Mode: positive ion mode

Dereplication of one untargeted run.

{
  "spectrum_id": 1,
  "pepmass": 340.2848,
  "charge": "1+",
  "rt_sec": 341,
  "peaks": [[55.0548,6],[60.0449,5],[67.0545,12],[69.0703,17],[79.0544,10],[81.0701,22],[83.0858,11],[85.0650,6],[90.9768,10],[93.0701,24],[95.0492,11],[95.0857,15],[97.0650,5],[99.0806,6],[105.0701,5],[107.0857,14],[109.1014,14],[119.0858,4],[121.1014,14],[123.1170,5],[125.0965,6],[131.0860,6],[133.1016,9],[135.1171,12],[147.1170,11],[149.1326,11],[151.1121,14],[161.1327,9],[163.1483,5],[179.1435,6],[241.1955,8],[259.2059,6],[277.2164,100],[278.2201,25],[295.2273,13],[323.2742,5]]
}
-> Ion formula C20H38NO3+; adduct and structure open. Confidence 0.99.
Fragment ions: m/z 295.2273 C18H31O3+ (loss of C2H7N); m/z 277.2164 C18H29O2+ (loss of C2H9NO); m/z 259.2059 C18H27O+ (loss of C2H11NO2); m/z 241.1955 C18H25+ (loss of C2H13NO3); m/z 179.1435 C12H19O+; m/z 163.1483 C12H19+; m/z 161.1327 C12H17+; m/z 151.1121 C10H15O+; m/z 149.1326 C11H17+; m/z 147.1170 C11H15+; m/z 135.1171 C10H15+; m/z 133.1016 C10H13+; m/z 131.0860 C10H11+; m/z 125.0965 C8H13O+; m/z 123.1170 C9H15+; m/z 121.1014 C9H13+; m/z 119.0858 C9H11+; m/z 109.1014 C8H13+; m/z 107.0857 C8H11+; m/z 105.0701 C8H9+; m/z 99.0806 C6H11O+; m/z 97.0650 C6H9O+; m/z 95.0857 C7H11+; m/z 95.0492 C6H7O+; m/z 93.0701 C7H9+; m/z 85.0650 C5H9O+; m/z 83.0858 C6H11+; m/z 81.0701 C6H9+; m/z 79.0544 C6H7+; m/z 69.0703 C5H9+; m/z 67.0545 C5H7+; m/z 60.0449 C2H6NO+; m/z 55.0548 C4H7+

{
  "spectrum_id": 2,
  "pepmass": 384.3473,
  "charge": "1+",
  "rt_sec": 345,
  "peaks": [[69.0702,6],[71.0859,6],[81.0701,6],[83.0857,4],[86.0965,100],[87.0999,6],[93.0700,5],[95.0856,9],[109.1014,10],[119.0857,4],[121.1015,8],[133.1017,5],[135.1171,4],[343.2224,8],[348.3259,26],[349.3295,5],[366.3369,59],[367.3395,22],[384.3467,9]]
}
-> C23H46NO3+; most likely C23H45NO3 as [M+H]+. No structure assigned. Class: Fatty Acyls. Confidence 0.94.
Fragment ions: m/z 384.3467 precursor; m/z 366.3369 C23H44NO2+ (loss of H2O); m/z 348.3259 C23H42NO+ (loss of 2 H2O); m/z 135.1171 C10H15+; m/z 133.1017 C10H13+; m/z 121.1015 C9H13+; m/z 119.0857 C9H11+; m/z 109.1014 C8H13+; m/z 95.0856 C7H11+; m/z 93.0700 C7H9+; m/z 86.0965 C5H12N+; m/z 83.0857 C6H11+; m/z 81.0701 C6H9+; m/z 71.0859 C5H11+; m/z 69.0702 C5H9+

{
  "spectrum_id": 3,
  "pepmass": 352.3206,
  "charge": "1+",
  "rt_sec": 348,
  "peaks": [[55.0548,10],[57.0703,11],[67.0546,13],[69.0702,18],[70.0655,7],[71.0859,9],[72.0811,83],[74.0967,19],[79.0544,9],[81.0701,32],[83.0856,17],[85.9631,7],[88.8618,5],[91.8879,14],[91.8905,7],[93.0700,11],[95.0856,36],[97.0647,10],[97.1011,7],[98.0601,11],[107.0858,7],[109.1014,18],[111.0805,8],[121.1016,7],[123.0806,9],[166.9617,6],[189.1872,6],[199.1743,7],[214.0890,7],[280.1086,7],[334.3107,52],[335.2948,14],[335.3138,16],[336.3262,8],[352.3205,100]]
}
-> C22H42NO2+; most likely C22H41NO2 as [M+H]+. No structure assigned. Confidence 0.82.
Possible structures for C22H41NO2 [M+H]+ (probability): 0.06 CCCCCC=CCC=CCCCCCCCC(=O)NCCCCO (in silico); 0.04 CCCCCCCCCCCCCC=CC=CC(=O)NCC(C)(C)O (in silico); 0.90 something else
Fragment ions: m/z 352.3205 precursor; m/z 335.2948 C22H39O2+ (loss of NH3); m/z 334.3107 C22H40NO+ (loss of H2O); m/z 123.0806 C8H11O+; m/z 121.1016 C9H13+; m/z 111.0805 C7H11O+; m/z 109.1014 C8H13+; m/z 107.0858 C8H11+; m/z 98.0601 C5H8NO+; m/z 97.1011 C7H13+; m/z 97.0647 C6H9O+; m/z 95.0856 C7H11+; m/z 93.0700 C7H9+; m/z 83.0856 C6H11+; m/z 81.0701 C6H9+; m/z 79.0544 C6H7+; m/z 74.0967 C4H12N+; m/z 72.0811 C4H10N+; m/z 71.0859 C5H11+; m/z 70.0655 C4H8N+; m/z 69.0702 C5H9+; m/z 67.0546 C5H7+; m/z 57.0703 C4H9+; m/z 55.0548 C4H7+

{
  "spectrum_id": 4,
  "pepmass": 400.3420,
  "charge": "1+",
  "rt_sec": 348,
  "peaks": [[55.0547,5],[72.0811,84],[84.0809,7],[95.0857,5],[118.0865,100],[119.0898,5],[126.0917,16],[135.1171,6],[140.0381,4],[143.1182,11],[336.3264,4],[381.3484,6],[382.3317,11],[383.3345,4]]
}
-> Ion formula C23H46NO4+; adduct and structure open. Class: Carboxylic acids and derivatives. Confidence 1.00.
Fragment ions: m/z 382.3317 C23H44NO3+ (loss of H2O); m/z 336.3264 C22H42NO+ (loss of CH2O2 + H2O); m/z 135.1171 C10H15+; m/z 126.0917 C7H12NO+; m/z 118.0865 C5H12NO2+; m/z 95.0857 C7H11+; m/z 84.0809 C5H10N+; m/z 72.0811 C4H10N+; m/z 55.0547 C4H7+

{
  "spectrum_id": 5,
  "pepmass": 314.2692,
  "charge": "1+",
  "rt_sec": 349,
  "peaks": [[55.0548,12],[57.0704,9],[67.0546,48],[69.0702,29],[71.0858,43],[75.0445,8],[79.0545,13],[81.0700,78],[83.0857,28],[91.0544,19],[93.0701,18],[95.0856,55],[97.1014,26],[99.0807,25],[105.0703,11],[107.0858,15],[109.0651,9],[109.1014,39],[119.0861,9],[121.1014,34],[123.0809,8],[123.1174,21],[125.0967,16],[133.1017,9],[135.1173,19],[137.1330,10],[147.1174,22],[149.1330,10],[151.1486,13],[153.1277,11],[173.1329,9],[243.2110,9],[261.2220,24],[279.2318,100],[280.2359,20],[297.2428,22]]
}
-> Ion formula C18H36NO3+; adduct and structure open. Confidence 1.00.
Fragment ions: m/z 297.2428 C18H33O3+ (loss of NH3); m/z 279.2318 C18H31O2+ (loss of H2O + NH3); m/z 261.2220 C18H29O+ (loss of 2 H2O + NH3); m/z 243.2110 C18H27+ (loss of H9NO3); m/z 153.1277 C10H17O+; m/z 151.1486 C11H19+; m/z 149.1330 C11H17+; m/z 147.1174 C11H15+; m/z 137.1330 C10H17+; m/z 135.1173 C10H15+; m/z 133.1017 C10H13+; m/z 125.0967 C8H13O+; m/z 123.1174 C9H15+; m/z 123.0809 C8H11O+; m/z 121.1014 C9H13+; m/z 119.0861 C9H11+; m/z 109.1014 C8H13+; m/z 109.0651 C7H9O+; m/z 107.0858 C8H11+; m/z 105.0703 C8H9+; m/z 99.0807 C6H11O+; m/z 97.1014 C7H13+; m/z 95.0856 C7H11+; m/z 93.0701 C7H9+; m/z 91.0544 C7H7+; m/z 83.0857 C6H11+; m/z 81.0700 C6H9+; m/z 79.0545 C6H7+; m/z 75.0445 C3H7O2+; m/z 71.0858 C5H11+; m/z 69.0702 C5H9+; m/z 67.0546 C5H7+; m/z 57.0704 C4H9+; m/z 55.0548 C4H7+

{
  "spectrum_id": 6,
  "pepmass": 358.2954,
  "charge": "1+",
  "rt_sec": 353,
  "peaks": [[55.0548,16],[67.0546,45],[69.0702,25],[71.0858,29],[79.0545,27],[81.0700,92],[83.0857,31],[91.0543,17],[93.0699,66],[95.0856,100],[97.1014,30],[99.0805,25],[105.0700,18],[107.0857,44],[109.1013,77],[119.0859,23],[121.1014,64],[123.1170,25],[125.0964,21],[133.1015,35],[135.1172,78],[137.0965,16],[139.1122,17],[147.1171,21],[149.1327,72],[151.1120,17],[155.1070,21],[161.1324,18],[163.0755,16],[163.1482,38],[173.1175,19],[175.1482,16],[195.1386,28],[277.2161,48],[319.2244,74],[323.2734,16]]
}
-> Ion formula C20H40NO4+; adduct and structure open. Confidence 0.99.
Fragment ions: m/z 277.2161 C18H29O2+ (loss of C2H11NO2); m/z 195.1386 C12H19O2+; m/z 175.1482 C13H19+; m/z 173.1175 C9H17O3+; m/z 163.1482 C12H19+; m/z 163.0755 C10H11O2+; m/z 161.1324 C12H17+; m/z 155.1070 C9H15O2+; m/z 151.1120 C10H15O+; m/z 149.1327 C11H17+; m/z 147.1171 C11H15+; m/z 139.1122 C9H15O+; m/z 137.0965 C9H13O+; m/z 135.1172 C10H15+; m/z 133.1015 C10H13+; m/z 125.0964 C8H13O+; m/z 123.1170 C9H15+; m/z 121.1014 C9H13+; m/z 119.0859 C9H11+; m/z 109.1013 C8H13+; m/z 107.0857 C8H11+; m/z 105.0700 C8H9+; m/z 99.0805 C6H11O+; m/z 97.1014 C7H13+; m/z 95.0856 C7H11+; m/z 93.0699 C7H9+; m/z 91.0543 C7H7+; m/z 83.0857 C6H11+; m/z 81.0700 C6H9+; m/z 79.0545 C6H7+; m/z 71.0858 C5H11+; m/z 69.0702 C5H9+; m/z 67.0546 C5H7+; m/z 55.0548 C4H7+

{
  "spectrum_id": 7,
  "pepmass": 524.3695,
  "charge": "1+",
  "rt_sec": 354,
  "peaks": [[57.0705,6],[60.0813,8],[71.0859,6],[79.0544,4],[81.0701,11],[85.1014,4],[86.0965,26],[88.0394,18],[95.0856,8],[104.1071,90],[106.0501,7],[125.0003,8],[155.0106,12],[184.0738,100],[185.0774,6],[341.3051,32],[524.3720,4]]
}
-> Lipid: LPC 18:0 (C26H54NO7P, [M+H]+).
Fragment ions: m/z 524.3720 precursor; m/z 341.3051 C21H41O3+; m/z 184.0738 C5H15NO4P+; m/z 155.0106 C3H8O5P+; m/z 125.0003 C2H6O4P+; m/z 106.0501 C3H8NO3+; m/z 104.1071 C5H14NO+; m/z 95.0856 C7H11+; m/z 88.0394 C3H6NO2+; m/z 86.0965 C5H12N+; m/z 85.1014 C6H13+; m/z 81.0701 C6H9+; m/z 79.0544 C6H7+; m/z 71.0859 C5H11+; m/z 60.0813 C3H10N+; m/z 57.0705 C4H9+

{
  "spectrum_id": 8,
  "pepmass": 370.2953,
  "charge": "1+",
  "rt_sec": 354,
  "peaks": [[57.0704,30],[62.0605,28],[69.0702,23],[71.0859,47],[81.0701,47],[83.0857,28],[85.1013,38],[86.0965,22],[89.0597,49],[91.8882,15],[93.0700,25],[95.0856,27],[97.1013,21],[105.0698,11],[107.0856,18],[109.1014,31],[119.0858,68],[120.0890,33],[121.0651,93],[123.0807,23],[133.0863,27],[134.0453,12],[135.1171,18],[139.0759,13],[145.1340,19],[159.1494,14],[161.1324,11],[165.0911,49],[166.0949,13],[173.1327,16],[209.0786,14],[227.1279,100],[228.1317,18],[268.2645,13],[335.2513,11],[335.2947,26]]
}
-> Ion formula C21H40NO4+; adduct and structure open. Confidence 0.99.
Fragment ions: m/z 268.2645 C17H34NO+; m/z 227.1279 C12H19O4+; m/z 173.1327 C13H17+; m/z 165.0911 C10H13O2+; m/z 161.1324 C12H17+; m/z 139.0759 C8H11O2+; m/z 135.1171 C10H15+; m/z 123.0807 C8H11O+; m/z 121.0651 C8H9O+; m/z 119.0858 C9H11+; m/z 109.1014 C8H13+; m/z 107.0856 C8H11+; m/z 105.0698 C8H9+; m/z 97.1013 C7H13+; m/z 95.0856 C7H11+; m/z 93.0700 C7H9+; m/z 85.1013 C6H13+; m/z 83.0857 C6H11+; m/z 81.0701 C6H9+; m/z 71.0859 C5H11+; m/z 69.0702 C5H9+; m/z 57.0704 C4H9+

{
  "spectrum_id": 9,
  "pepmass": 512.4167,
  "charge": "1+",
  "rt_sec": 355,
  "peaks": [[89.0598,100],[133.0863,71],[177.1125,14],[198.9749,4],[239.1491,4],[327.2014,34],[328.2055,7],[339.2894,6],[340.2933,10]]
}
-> C26H58NO8+; most likely C26H54O8 as [M+NH4]+. No structure assigned. Confidence 0.94.
Possible structures for C26H54O8 [M+NH4]+ (probability): 0.30 Dodecylheptaglycol, CCCCCCCCCCCCOCCOCCOCCOCCOCCOCCOCCO; 0.05 CCCCCCCCCCC(C)OCCOCCOCCOCCOCCOCCOCCO (in silico); 0.65 something else
Fragment ions: m/z 327.2014 C14H31O8+; m/z 239.1491 C10H23O6+; m/z 177.1125 C8H17O4+; m/z 133.0863 C6H13O3+; m/z 89.0598 C4H9O2+

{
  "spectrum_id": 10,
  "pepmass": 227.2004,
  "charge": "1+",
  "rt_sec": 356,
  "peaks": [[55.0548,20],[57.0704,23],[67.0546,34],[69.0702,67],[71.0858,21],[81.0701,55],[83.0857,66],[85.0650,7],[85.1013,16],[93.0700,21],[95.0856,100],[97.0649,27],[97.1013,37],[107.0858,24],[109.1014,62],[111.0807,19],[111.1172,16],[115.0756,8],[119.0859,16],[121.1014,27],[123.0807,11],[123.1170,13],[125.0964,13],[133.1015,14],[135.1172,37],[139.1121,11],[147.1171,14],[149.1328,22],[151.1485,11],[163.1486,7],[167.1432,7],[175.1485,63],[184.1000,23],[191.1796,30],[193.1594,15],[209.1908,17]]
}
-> C14H27O2+; most likely C14H26O2 as [M+H]+. No structure assigned. Confidence 0.97.
Fragment ions: m/z 209.1908 C14H25O+ (loss of H2O); m/z 193.1594 C13H21O+ (loss of CH6O); m/z 191.1796 C14H23+ (loss of 2 H2O); m/z 175.1485 C13H19+ (loss of CH8O2); m/z 167.1432 C11H19O+ (loss of C3H8O); m/z 163.1486 C12H19+ (loss of C2H8O2); m/z 151.1485 C11H19+ (loss of C3H8O2); m/z 149.1328 C11H17+ (loss of C3H10O2); m/z 147.1171 C11H15+ (loss of C3H12O2); m/z 139.1121 C9H15O+ (loss of C5H12O); m/z 125.0964 C8H13O+; m/z 123.1170 C9H15+; m/z 123.0807 C8H11O+; m/z 121.1014 C9H13+; m/z 119.0859 C9H11+; m/z 115.0756 C6H11O2+; m/z 111.1172 C8H15+; m/z 111.0807 C7H11O+; m/z 109.1014 C8H13+; m/z 107.0858 C8H11+; m/z 97.1013 C7H13+; m/z 97.0649 C6H9O+; m/z 95.0856 C7H11+; m/z 93.0700 C7H9+; m/z 85.1013 C6H13+; m/z 85.0650 C5H9O+; m/z 83.0857 C6H11+; m/z 81.0701 C6H9+; m/z 71.0858 C5H11+; m/z 69.0702 C5H9+; m/z 67.0546 C5H7+; m/z 57.0704 C4H9+; m/z 55.0548 C4H7+

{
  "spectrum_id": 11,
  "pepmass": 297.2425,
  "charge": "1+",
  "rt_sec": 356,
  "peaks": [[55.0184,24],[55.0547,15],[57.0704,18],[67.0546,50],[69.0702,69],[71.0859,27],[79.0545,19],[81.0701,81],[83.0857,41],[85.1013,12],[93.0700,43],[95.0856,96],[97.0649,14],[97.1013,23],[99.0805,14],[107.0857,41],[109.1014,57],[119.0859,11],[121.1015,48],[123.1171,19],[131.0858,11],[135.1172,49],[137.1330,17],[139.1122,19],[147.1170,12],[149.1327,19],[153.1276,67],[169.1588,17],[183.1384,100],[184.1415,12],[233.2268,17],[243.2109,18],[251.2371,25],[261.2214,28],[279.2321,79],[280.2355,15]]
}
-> Ion formula C18H33O3+; adduct and structure open. Confidence 1.00.
Fragment ions: m/z 279.2321 C18H31O2+ (loss of H2O); m/z 261.2214 C18H29O+ (loss of 2 H2O); m/z 251.2371 C17H31O+ (loss of CH2O2); m/z 243.2109 C18H27+ (loss of 3 H2O); m/z 233.2268 C17H29+ (loss of CH2O2 + H2O); m/z 183.1384 C11H19O2+; m/z 169.1588 C11H21O+; m/z 153.1276 C10H17O+; m/z 149.1327 C11H17+; m/z 147.1170 C11H15+; m/z 139.1122 C9H15O+; m/z 137.1330 C10H17+; m/z 135.1172 C10H15+; m/z 131.0858 C10H11+; m/z 123.1171 C9H15+; m/z 121.1015 C9H13+; m/z 119.0859 C9H11+; m/z 109.1014 C8H13+; m/z 107.0857 C8H11+; m/z 99.0805 C6H11O+; m/z 97.1013 C7H13+; m/z 97.0649 C6H9O+; m/z 95.0856 C7H11+; m/z 93.0700 C7H9+; m/z 85.1013 C6H13+; m/z 83.0857 C6H11+; m/z 81.0701 C6H9+; m/z 79.0545 C6H7+; m/z 71.0859 C5H11+; m/z 69.0702 C5H9+; m/z 67.0546 C5H7+; m/z 57.0704 C4H9+; m/z 55.0547 C4H7+; m/z 55.0184 C3H3O+

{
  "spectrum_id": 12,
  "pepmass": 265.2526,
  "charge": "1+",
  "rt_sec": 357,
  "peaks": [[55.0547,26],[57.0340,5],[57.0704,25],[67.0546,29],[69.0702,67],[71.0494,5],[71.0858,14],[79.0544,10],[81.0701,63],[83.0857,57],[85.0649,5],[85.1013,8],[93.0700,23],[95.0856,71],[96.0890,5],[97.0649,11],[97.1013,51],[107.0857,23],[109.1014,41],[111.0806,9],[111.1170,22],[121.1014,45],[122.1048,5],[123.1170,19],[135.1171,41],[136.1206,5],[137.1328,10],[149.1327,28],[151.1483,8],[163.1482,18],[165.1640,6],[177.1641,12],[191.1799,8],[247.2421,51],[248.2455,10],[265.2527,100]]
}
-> Ion formula C18H33O+; adduct and structure open. Class: Fatty Acyls. Confidence 1.00.
Fragment ions: m/z 265.2527 precursor; m/z 247.2421 C18H31+ (loss of H2O); m/z 191.1799 C14H23+ (loss of C4H10O); m/z 177.1641 C13H21+ (loss of C5H12O); m/z 165.1640 C12H21+; m/z 163.1482 C12H19+; m/z 151.1483 C11H19+; m/z 149.1327 C11H17+; m/z 137.1328 C10H17+; m/z 135.1171 C10H15+; m/z 123.1170 C9H15+; m/z 121.1014 C9H13+; m/z 111.1170 C8H15+; m/z 111.0806 C7H11O+; m/z 109.1014 C8H13+; m/z 107.0857 C8H11+; m/z 97.1013 C7H13+; m/z 97.0649 C6H9O+; m/z 95.0856 C7H11+; m/z 93.0700 C7H9+; m/z 85.1013 C6H13+; m/z 85.0649 C5H9O+; m/z 83.0857 C6H11+; m/z 81.0701 C6H9+; m/z 79.0544 C6H7+; m/z 71.0858 C5H11+; m/z 71.0494 C4H7O+; m/z 69.0702 C5H9+; m/z 67.0546 C5H7+; m/z 57.0704 C4H9+; m/z 57.0340 C3H5O+; m/z 55.0547 C4H7+

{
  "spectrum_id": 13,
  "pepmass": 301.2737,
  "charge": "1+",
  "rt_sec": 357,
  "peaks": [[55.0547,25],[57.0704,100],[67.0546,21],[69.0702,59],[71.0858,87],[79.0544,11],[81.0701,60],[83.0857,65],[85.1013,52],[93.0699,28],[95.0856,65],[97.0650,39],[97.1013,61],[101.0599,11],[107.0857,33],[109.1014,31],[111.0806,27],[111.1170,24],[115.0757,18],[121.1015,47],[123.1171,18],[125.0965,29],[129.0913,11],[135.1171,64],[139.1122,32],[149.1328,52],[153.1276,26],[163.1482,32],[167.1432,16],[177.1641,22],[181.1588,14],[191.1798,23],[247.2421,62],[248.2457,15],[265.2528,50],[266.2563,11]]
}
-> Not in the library, but it fragments like 16-hydroxypalmitic acid (O=C(O)CCCCCCCCCCCCCCCO) offset by +28.0313 = +C2H4. Ion C18H37O3+, neutral C18H36O3. Probably C2H4 more (chain two carbons longer, or two methyls); the site is not known.
Fragment ions: m/z 265.2528 C18H33O+ (loss of 2 H2O); m/z 247.2421 C18H31+ (loss of 3 H2O); m/z 163.1482 C12H19+; m/z 153.1276 C10H17O+; m/z 149.1328 C11H17+; m/z 139.1122 C9H15O+; m/z 135.1171 C10H15+; m/z 129.0913 C7H13O2+; m/z 125.0965 C8H13O+; m/z 123.1171 C9H15+; m/z 121.1015 C9H13+; m/z 115.0757 C6H11O2+; m/z 111.1170 C8H15+; m/z 111.0806 C7H11O+; m/z 109.1014 C8H13+; m/z 107.0857 C8H11+; m/z 101.0599 C5H9O2+; m/z 97.1013 C7H13+; m/z 97.0650 C6H9O+; m/z 95.0856 C7H11+; m/z 93.0699 C7H9+; m/z 85.1013 C6H13+; m/z 83.0857 C6H11+; m/z 81.0701 C6H9+; m/z 79.0544 C6H7+; m/z 71.0858 C5H11+; m/z 69.0702 C5H9+; m/z 67.0546 C5H7+; m/z 57.0704 C4H9+; m/z 55.0547 C4H7+

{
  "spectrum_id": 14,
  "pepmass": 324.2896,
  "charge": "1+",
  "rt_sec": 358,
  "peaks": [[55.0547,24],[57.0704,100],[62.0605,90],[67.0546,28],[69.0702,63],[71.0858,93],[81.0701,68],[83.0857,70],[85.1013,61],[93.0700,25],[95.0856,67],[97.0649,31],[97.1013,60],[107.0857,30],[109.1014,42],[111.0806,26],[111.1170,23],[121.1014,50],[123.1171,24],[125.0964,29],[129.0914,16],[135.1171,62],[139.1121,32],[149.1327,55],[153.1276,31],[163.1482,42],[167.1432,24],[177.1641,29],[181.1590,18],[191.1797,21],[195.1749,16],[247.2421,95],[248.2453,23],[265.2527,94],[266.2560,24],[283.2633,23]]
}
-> NAE 18:2, C20H37NO2, [M+H]+; N-acylethanolamine by its class-specific fragments.
Fragment ions: m/z 283.2633 C18H35O2+ (loss of C2H3N); m/z 265.2527 C18H33O+ (loss of C2H5NO); m/z 247.2421 C18H31+ (loss of C2H7NO2); m/z 195.1749 C13H23O+; m/z 191.1797 C14H23+; m/z 181.1590 C12H21O+; m/z 177.1641 C13H21+; m/z 167.1432 C11H19O+; m/z 163.1482 C12H19+; m/z 153.1276 C10H17O+; m/z 149.1327 C11H17+; m/z 139.1121 C9H15O+; m/z 135.1171 C10H15+; m/z 129.0914 C7H13O2+; m/z 125.0964 C8H13O+; m/z 123.1171 C9H15+; m/z 121.1014 C9H13+; m/z 111.1170 C8H15+; m/z 111.0806 C7H11O+; m/z 109.1014 C8H13+; m/z 107.0857 C8H11+; m/z 97.1013 C7H13+; m/z 97.0649 C6H9O+; m/z 95.0856 C7H11+; m/z 93.0700 C7H9+; m/z 85.1013 C6H13+; m/z 83.0857 C6H11+; m/z 81.0701 C6H9+; m/z 71.0858 C5H11+; m/z 69.0702 C5H9+; m/z 67.0546 C5H7+; m/z 62.0605 C2H8NO+; m/z 57.0704 C4H9+; m/z 55.0547 C4H7+

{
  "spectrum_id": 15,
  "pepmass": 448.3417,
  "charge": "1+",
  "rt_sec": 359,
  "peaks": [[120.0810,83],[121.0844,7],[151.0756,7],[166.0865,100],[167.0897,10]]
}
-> Ion formula C27H46NO4+; adduct and structure open. Confidence 1.00.
Fragment ions: m/z 166.0865 C9H12NO2+; m/z 151.0756 C9H11O2+; m/z 120.0810 C8H10N+

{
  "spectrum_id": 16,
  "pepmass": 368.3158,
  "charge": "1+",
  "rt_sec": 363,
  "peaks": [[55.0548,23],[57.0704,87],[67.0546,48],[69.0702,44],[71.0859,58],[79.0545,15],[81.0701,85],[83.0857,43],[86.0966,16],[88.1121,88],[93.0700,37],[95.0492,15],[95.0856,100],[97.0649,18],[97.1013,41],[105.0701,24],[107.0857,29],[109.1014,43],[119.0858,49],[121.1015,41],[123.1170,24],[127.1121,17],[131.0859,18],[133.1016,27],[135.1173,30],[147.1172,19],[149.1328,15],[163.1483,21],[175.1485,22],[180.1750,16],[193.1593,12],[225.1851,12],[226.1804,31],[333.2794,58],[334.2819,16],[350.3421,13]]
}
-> C22H42NO3+; most likely C22H41NO3 as [M+H]+. No structure assigned. Confidence 0.74.
Fragment ions: m/z 333.2794 C22H37O2+ (loss of H2O + NH3); m/z 226.1804 C13H24NO2+; m/z 225.1851 C14H25O2+; m/z 193.1593 C13H21O+; m/z 180.1750 C12H22N+; m/z 175.1485 C13H19+; m/z 163.1483 C12H19+; m/z 149.1328 C11H17+; m/z 147.1172 C11H15+; m/z 135.1173 C10H15+; m/z 133.1016 C10H13+; m/z 131.0859 C10H11+; m/z 127.1121 C8H15O+; m/z 123.1170 C9H15+; m/z 121.1015 C9H13+; m/z 119.0858 C9H11+; m/z 109.1014 C8H13+; m/z 107.0857 C8H11+; m/z 105.0701 C8H9+; m/z 97.1013 C7H13+; m/z 97.0649 C6H9O+; m/z 95.0856 C7H11+; m/z 95.0492 C6H7O+; m/z 93.0700 C7H9+; m/z 88.1121 C5H14N+; m/z 86.0966 C5H12N+; m/z 83.0857 C6H11+; m/z 81.0701 C6H9+; m/z 79.0545 C6H7+; m/z 71.0859 C5H11+; m/z 69.0702 C5H9+; m/z 67.0546 C5H7+; m/z 57.0704 C4H9+; m/z 55.0548 C4H7+

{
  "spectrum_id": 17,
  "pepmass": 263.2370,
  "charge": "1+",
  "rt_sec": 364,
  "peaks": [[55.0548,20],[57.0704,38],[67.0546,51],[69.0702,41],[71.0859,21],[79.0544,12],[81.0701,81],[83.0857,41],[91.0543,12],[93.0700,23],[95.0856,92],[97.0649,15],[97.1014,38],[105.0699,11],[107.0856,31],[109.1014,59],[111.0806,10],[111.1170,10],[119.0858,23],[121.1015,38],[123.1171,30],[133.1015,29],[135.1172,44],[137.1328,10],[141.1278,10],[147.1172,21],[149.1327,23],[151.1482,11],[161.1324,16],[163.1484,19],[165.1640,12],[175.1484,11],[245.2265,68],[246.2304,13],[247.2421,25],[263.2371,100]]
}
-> Ion formula C18H31O+; adduct and structure open. Confidence 1.00.
Fragment ions: m/z 263.2371 precursor; m/z 245.2265 C18H29+ (loss of H2O); m/z 175.1484 C13H19+ (loss of C5H12O); m/z 165.1640 C12H21+ (loss of C6H10O); m/z 163.1484 C12H19+; m/z 161.1324 C12H17+; m/z 151.1482 C11H19+; m/z 149.1327 C11H17+; m/z 147.1172 C11H15+; m/z 141.1278 C9H17O+; m/z 137.1328 C10H17+; m/z 135.1172 C10H15+; m/z 133.1015 C10H13+; m/z 123.1171 C9H15+; m/z 121.1015 C9H13+; m/z 119.0858 C9H11+; m/z 111.1170 C8H15+; m/z 111.0806 C7H11O+; m/z 109.1014 C8H13+; m/z 107.0856 C8H11+; m/z 105.0699 C8H9+; m/z 97.1014 C7H13+; m/z 97.0649 C6H9O+; m/z 95.0856 C7H11+; m/z 93.0700 C7H9+; m/z 91.0543 C7H7+; m/z 83.0857 C6H11+; m/z 81.0701 C6H9+; m/z 79.0544 C6H7+; m/z 71.0859 C5H11+; m/z 69.0702 C5H9+; m/z 67.0546 C5H7+; m/z 57.0704 C4H9+; m/z 55.0548 C4H7+

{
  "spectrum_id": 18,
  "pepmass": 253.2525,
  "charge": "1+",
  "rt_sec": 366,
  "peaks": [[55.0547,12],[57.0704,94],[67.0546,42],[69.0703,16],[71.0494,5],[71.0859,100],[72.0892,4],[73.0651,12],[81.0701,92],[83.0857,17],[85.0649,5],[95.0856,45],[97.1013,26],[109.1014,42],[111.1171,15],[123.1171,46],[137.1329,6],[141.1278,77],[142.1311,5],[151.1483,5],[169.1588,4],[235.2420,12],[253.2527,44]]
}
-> Ion formula C17H33O+; adduct and structure open. Confidence 1.00.
Fragment ions: m/z 253.2527 precursor; m/z 235.2420 C17H31+ (loss of H2O); m/z 169.1588 C11H21O+ (loss of C6H12); m/z 151.1483 C11H19+; m/z 141.1278 C9H17O+; m/z 137.1329 C10H17+; m/z 123.1171 C9H15+; m/z 111.1171 C8H15+; m/z 109.1014 C8H13+; m/z 97.1013 C7H13+; m/z 95.0856 C7H11+; m/z 85.0649 C5H9O+; m/z 83.0857 C6H11+; m/z 81.0701 C6H9+; m/z 73.0651 C4H9O+; m/z 71.0859 C5H11+; m/z 71.0494 C4H7O+; m/z 69.0703 C5H9+; m/z 67.0546 C5H7+; m/z 57.0704 C4H9+; m/z 55.0547 C4H7+
